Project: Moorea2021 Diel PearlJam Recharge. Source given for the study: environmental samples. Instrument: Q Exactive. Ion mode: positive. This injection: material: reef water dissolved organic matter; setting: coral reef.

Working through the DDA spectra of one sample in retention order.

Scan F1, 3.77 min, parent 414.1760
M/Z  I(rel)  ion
99.0442  218  C5H7O2+
125.0595  263  C7H9O2+
199.1123  171  C14H15O+
215.1068  202  C14H15O2+
227.1072  243  C15H15O2+
231.1022  167  C14H15O3+
241.1223  184  C16H17O2+
243.1022  201
255.1019  182  C16H15O3+
259.0964  195
269.1180  284  C17H17O3+
271.1332  184  C17H19O3+
273.1131  223  C16H17O4+
287.0921  256  C16H15O5+
287.1284  363  C17H19O4+
297.1129  278  C18H17O4+
301.1072  199  C17H17O5+
305.1026  296  C16H17O6+
305.1385  168  C17H21O5+
315.0869  297  C17H15O6+ (C2H13NO3 lost)
315.1232  635  C18H19O5+ (CH9NO4 lost)
315.1602  196
319.1183  194  C17H19O6+ (C2H9NO3 lost)
333.0965  377  C17H17O7+ (C2H11NO2 lost)
333.1342  748  C18H21O6+ (CH7NO3 lost)
343.1175  454  C19H19O6+ (H9NO3 lost)
351.1075  377  C17H19O8+ (C2H9NO lost)
351.1457  321
361.0909  366
361.1288  889  C19H21O7+ (2 H2O + NH3 lost)
361.1655  209
379.1018  692
379.1399  999  C19H23O8+ (H2O + NH3 lost)
397.1132  424
397.1570  499
414.1790  315  C19H28NO9+ precursor
Likely formula C19H24O9 ([M+NH4]+, ion C19H28NO9+).

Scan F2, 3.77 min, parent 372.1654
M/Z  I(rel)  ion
99.0441  291  C5H7O2+
114.0914  327
117.0546  167  C5H9O3+
159.0808  126  C11H11O+
177.0918  130  C11H13O2+
203.1068  207  C13H15O2+
217.0868  152
217.1214  166
227.1064  136  C15H15O2+
227.1759  248
229.1222  183  C15H17O2+
231.1028  209  C14H15O3+
245.0816  166  C14H13O4+
245.1172  305  C15H17O3+
249.1117  138  C14H17O4+
255.1030  166
259.0969  135  C15H15O4+
263.0928  152
263.1292  177
273.1121  441  C16H17O4+ (CH9NO4 lost)
277.1073  169  C15H17O5+ (C2H9NO3 lost)
291.0867  257  C15H15O6+ (C2H11NO2 lost)
291.1227  637  C16H19O5+ (CH7NO3 lost)
301.1070  291  C17H17O5+ (H9NO3 lost)
301.1428  134
309.0969  281  C15H17O7+ (C2H9NO lost)
309.1335  331  C16H21O6+ (CH5NO2 lost)
319.0812  214
319.1180  742  C17H19O6+ (2 H2O + NH3 lost)
319.1541  223
337.0917  431
337.1283  999  C17H21O7+ (H2O + NH3 lost)
337.1645  187
354.1149  135
355.1016  199
355.1393  499  C17H23O8+ (NH3 lost)
Ion formula C17H26NO8+; adduct and structure open.

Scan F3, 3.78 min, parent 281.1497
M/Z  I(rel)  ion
87.0442  707  C4H7O2+
89.0597  69
119.0855  51  C9H11+
122.0601  46  C7H8NO+
124.0757  164  C7H10NO+
127.0754  188  C7H11O2+
133.0857  76
135.0805  37  C9H11O+
145.1016  57  C11H13+
147.0806  53  C10H11O+
157.0860  42  C8H13O3+
157.1012  42  C12H13+
159.0805  40  C11H11O+
161.0962  66  C11H13O+
173.0961  37  C12H13O+
175.1120  47  C12H15O+
189.0906  61  C12H13O2+ (C2H8N2O2 lost)
190.1229  44  C12H16NO+ (C2H5NO3 lost)
192.1026  40  C11H14NO2+ (C3H7NO2 lost)
203.1065  50  C13H15O2+ (CH6N2O2 lost)
208.1335  85  C12H18NO2+ (C2H3NO2 lost)
217.0854  54  C13H13O3+ (CH8N2O lost)
217.1212  73
218.1186  64  C13H16NO2+ (CH5NO2 lost)
220.1337  40  C13H18NO2+ (CH3NO2 lost)
235.0964  46  C13H15O4+ (CH6N2 lost)
235.1432  57
236.1283  69  C13H18NO3+ (CH3NO lost)
246.1131  42  C14H16NO3+ (H2O + NH3 lost)
249.1248  51
253.1552  74  C13H21N2O3+ (CO lost)
263.0956  37
263.1420  121
264.0874  49
264.1233  128  C14H18NO4+ (NH3 lost)
281.1494  999  C14H21N2O4+ precursor
Ion formula probably C14H21N2O4+.

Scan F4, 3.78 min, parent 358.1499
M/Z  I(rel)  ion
89.0598  467  C4H9O2+
133.0861  379  C6H13O3+
159.1177  102  C12H15+
161.0963  100  C11H13O+
173.0957  102  C12H13O+
175.0754  94  C11H11O2+
187.1115  98  C13H15O+
189.0906  156  C12H13O2+
191.1070  92  C12H15O2+
203.1059  127  C13H15O2+
213.0912  107  C14H13O2+
215.1061  159  C14H15O2+
217.0861  148  C13H13O3+
217.1212  101
231.1017  320  C14H15O3+
233.1166  185  C14H17O3+
235.0965  124  C13H15O4+
249.1117  208  C14H17O4+
259.0967  328  C15H15O4+ (CH9NO4 lost)
259.1327  143
261.1102  125
263.0906  147
277.1070  518  C15H17O5+ (CH7NO3 lost)
277.1429  136
281.1003  126
283.1754  204
287.0915  171  C16H15O5+ (H9NO3 lost)
287.1280  164
295.1182  416  C15H19O6+ (CH5NO2 lost)
305.1018  549  C16H17O6+ (2 H2O + NH3 lost)
305.1383  361
323.1125  999  C16H19O7+ (H2O + NH3 lost)
323.1488  311
340.1379  126
341.1235  630  C16H21O8+ (NH3 lost)
341.1604  131
Ion formula C16H24NO8+; adduct and structure open.

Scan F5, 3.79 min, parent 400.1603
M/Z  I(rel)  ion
189.0901  120
199.1119  122  C14H15O+
201.0912  131  C13H13O2+
203.1070  125  C13H15O2+
211.1125  145  C15H15O+
215.1071  127  C14H15O2+
227.1073  168  C15H15O2+
229.1213  162
231.1023  176  C14H15O3+
245.1172  153  C15H17O3+
255.1027  199  C16H15O3+
255.1391  151  C17H19O2+
257.1180  229  C16H17O3+
259.0968  202  C15H15O4+
273.1127  353  C16H17O4+
275.1286  160  C16H19O4+
283.1001  136
283.1315  146
291.1234  163  C16H19O5+
301.1074  416  C17H17O5+ (CH9NO4 lost)
301.1438  252
305.1026  149  C16H17O6+ (C2H9NO3 lost)
319.0817  129  C16H15O7+ (C2H11NO2 lost)
319.1182  698  C17H19O6+ (CH7NO3 lost)
319.1544  215
329.1022  297  C18H17O6+ (H9NO3 lost)
329.1393  212
337.1292  444  C17H21O7+ (CH5NO2 lost)
347.0753  138
347.1127  697  C18H19O7+ (2 H2O + NH3 lost)
347.1501  324
365.0863  127
365.1237  999  C18H21O8+ (H2O + NH3 lost)
365.1613  260
383.1329  550  C18H23O9+ (NH3 lost)
400.1565  159  C18H26NO9+ precursor
Likely formula C18H22O9 ([M+NH4]+, ion C18H26NO9+).
